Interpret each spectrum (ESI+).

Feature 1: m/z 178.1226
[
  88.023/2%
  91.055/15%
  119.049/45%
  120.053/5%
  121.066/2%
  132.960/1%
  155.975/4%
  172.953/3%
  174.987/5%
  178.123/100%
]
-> The ion is C11H16NO+. (p = 1.00). It comes off at 207 s.
Assigned peaks: 91.055 C7H7+; 119.049 C8H7O+; 121.066 C8H9O+; 178.123 C11H16NO+ precursor

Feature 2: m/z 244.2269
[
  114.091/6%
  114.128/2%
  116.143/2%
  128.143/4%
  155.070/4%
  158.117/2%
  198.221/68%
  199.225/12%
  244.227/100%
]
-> C14H30NO2+; most likely C14H29NO2 as [M+H]+. No structure assigned. Class: Carboxylic acids and derivatives. (p = 0.99). It comes off at 203 s.
Assigned peaks: 114.091 C6H12NO+; 128.143 C8H18N+; 198.221 C13H28N+; 244.227 C14H30NO2+ precursor

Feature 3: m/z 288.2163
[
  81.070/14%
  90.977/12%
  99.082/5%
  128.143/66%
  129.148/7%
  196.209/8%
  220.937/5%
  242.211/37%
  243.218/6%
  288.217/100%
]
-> The ion is C15H30NO4+. (p = 1.00). It comes off at 203 s.
Assigned peaks: 81.070 C6H9+; 99.082 C6H11O+; 128.143 C8H18N+; 242.211 C14H28NO2+; 288.217 C15H30NO4+ precursor

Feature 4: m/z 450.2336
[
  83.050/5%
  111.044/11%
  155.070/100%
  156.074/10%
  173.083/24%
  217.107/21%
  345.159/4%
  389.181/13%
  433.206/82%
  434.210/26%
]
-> The ion is C20H36NO10+. Class: Carboxylic acids and derivatives. (p = 0.99). It comes off at 191 s.
Assigned peaks: 83.050 C5H7O+; 111.044 C6H7O2+; 155.070 C8H11O3+; 173.083 C11H11NO+•; 217.107 C10H17O5+; 389.181 C18H29O9+; 433.206 C20H33O10+

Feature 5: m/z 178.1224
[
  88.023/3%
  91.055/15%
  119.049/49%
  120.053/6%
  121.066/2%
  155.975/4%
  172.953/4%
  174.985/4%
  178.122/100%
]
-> The ion is C11H16NO+. (p = 1.00). It comes off at 201 s.
Assigned peaks: 91.055 C7H7+; 119.049 C8H7O+; 121.066 C8H9O+; 178.122 C11H16NO+ precursor

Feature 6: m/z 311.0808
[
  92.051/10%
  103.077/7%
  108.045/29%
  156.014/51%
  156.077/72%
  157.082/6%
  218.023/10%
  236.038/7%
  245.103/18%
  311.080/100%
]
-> Level 2: Sulfadimethoxine | C12H14N4O4S | [M+H]+ | COc1cc(NS(=O)(=O)c2ccc(N)cc2)nc(OC)n1 Alternative with the same formula: Sulfadoxine (COc1ncnc(NS(=O)(=O)c2ccc(N)cc2)c1OC). (Benzenoids / Benzene and substituted derivatives). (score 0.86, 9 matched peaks). It comes off at 208 s.
Assigned peaks: 92.051 C6H6N+; 108.045 C6H6NO+; 156.077 C6H10N3O2+; 218.023 C6H8N3O4S+; 236.038 C11H10NO3S+; 245.103 C12H13N4O2+; 311.080 C12H15N4O4S+ precursor

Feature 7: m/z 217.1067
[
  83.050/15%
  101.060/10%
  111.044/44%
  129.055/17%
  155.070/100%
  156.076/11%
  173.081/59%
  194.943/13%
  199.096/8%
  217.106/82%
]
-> The ion is C10H17O5+. (p = 0.99). It comes off at 188 s.
Assigned peaks: 83.050 C5H7O+; 101.060 C5H9O2+; 111.044 C6H7O2+; 129.055 C6H9O3+; 155.070 C8H11O3+; 173.081 C8H13O4+; 199.096 C10H15O4+; 217.106 C10H17O5+ precursor

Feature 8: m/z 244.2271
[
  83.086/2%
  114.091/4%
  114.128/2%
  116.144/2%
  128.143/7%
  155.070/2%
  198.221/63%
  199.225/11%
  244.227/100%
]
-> C14H30NO2+; most likely C14H29NO2 as [M+H]+. No structure assigned. (p = 0.99). It comes off at 208 s.
Assigned peaks: 114.091 C6H12NO+; 128.143 C8H18N+; 198.221 C13H28N+; 244.227 C14H30NO2+ precursor

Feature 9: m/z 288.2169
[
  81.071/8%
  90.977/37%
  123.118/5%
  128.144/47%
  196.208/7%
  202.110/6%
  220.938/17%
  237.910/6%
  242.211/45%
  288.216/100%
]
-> The ion is C15H30NO4+. Class: Carboxylic acids and derivatives. (p = 1.00). It comes off at 209 s.
Assigned peaks: 81.071 C6H9+; 123.118 C9H15+; 128.144 C8H18N+; 196.208 C13H26N+; 202.110 C9H16NO4+; 242.211 C14H28NO2+; 288.216 C15H30NO4+ precursor

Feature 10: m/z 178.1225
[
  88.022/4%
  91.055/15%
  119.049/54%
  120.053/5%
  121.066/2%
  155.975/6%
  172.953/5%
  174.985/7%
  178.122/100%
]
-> The ion is C11H16NO+. (p = 1.00). It comes off at 195 s.
Assigned peaks: 91.055 C7H7+; 119.049 C8H7O+; 121.066 C8H9O+; 178.122 C11H16NO+ precursor

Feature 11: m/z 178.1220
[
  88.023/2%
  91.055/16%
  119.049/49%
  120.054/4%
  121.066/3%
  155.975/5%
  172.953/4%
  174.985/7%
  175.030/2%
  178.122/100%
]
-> The ion is C11H16NO+. (p = 1.00). It comes off at 183 s.
Assigned peaks: 91.055 C7H7+; 119.049 C8H7O+; 121.066 C8H9O+; 178.122 C11H16NO+ precursor

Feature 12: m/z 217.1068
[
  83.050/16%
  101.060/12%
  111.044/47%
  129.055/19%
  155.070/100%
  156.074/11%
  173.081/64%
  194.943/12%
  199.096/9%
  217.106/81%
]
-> The ion is C10H17O5+. (p = 0.99). It comes off at 194 s.
Assigned peaks: 83.050 C5H7O+; 101.060 C5H9O2+; 111.044 C6H7O2+; 129.055 C6H9O3+; 155.070 C8H11O3+; 173.081 C8H13O4+; 199.096 C10H15O4+; 217.106 C10H17O5+ precursor

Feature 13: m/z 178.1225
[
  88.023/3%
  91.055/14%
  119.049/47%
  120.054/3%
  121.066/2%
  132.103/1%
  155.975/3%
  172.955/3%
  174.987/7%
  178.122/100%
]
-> The ion is C11H16NO+. (p = 1.00). It comes off at 189 s.
Assigned peaks: 91.055 C7H7+; 119.049 C8H7O+; 121.066 C8H9O+; 178.122 C11H16NO+ precursor

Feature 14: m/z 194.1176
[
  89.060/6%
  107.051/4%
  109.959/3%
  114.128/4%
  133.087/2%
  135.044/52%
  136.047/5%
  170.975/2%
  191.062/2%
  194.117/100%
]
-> The ion is C11H16NO2+. (p = 0.99). It comes off at 192 s.
Assigned peaks: 107.051 C7H7O+; 135.044 C8H7O2+; 194.117 C11H16NO2+ precursor

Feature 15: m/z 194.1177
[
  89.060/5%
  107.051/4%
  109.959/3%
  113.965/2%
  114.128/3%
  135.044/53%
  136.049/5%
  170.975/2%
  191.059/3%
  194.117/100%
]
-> The ion is C11H16NO2+. (p = 0.99). It comes off at 198 s.
Assigned peaks: 107.051 C7H7O+; 135.044 C8H7O2+; 194.117 C11H16NO2+ precursor

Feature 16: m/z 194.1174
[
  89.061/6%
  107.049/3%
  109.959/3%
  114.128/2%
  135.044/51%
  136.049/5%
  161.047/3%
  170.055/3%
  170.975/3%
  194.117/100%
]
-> The ion is C11H16NO2+. (p = 0.99). It comes off at 204 s.
Assigned peaks: 107.049 C7H7O+; 135.044 C8H7O2+; 194.117 C11H16NO2+ precursor

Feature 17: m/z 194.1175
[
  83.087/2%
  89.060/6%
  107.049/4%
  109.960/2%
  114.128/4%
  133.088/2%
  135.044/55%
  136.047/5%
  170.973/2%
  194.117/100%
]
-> The ion is C11H16NO2+. (p = 0.99). It comes off at 186 s.
Assigned peaks: 83.087 C6H11+; 107.049 C7H7O+; 135.044 C8H7O2+; 194.117 C11H16NO2+ precursor

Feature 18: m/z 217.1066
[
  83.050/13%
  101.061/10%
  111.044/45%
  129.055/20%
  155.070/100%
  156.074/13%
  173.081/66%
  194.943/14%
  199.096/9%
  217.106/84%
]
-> The ion is C10H17O5+. (p = 0.99). It comes off at 182 s.
Assigned peaks: 83.050 C5H7O+; 101.061 C5H9O2+; 111.044 C6H7O2+; 129.055 C6H9O3+; 155.070 C8H11O3+; 173.081 C8H13O4+; 199.096 C10H15O4+; 217.106 C10H17O5+ precursor

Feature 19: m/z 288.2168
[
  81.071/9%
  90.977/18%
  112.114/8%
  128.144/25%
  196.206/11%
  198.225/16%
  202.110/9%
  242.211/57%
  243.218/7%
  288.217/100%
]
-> The ion is C15H30NO4+. Class: Carboxylic acids and derivatives. (p = 1.00). It comes off at 191 s.
Assigned peaks: 81.071 C6H9+; 112.114 C7H14N+; 128.144 C8H18N+; 196.206 C13H26N+; 242.211 C14H28NO2+; 288.217 C15H30NO4+ precursor

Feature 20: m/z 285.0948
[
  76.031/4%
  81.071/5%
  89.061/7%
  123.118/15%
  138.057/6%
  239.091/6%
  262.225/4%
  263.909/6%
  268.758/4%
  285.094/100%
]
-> The ion is C11H18NaO7+. Another ion of the same compound would help confirm this. (p = 0.90). It comes off at 192 s.
Assigned peaks: 76.031 C6H4+•; 81.071 C6H9+; 89.061 C4H9O2+; 123.118 C9H15+; 239.091 C10H16NaO5+; 285.094 C11H18NaO7+ precursor

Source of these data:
Species: Homo sapiens
Instrument: Q Exactive
Preparation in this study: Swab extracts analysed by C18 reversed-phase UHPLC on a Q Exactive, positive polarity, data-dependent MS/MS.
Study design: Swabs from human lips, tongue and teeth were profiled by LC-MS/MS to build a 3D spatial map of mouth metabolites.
Method: C18 RP-UHPLC, Q Exactive, positive mode
Material: mouth swab
Data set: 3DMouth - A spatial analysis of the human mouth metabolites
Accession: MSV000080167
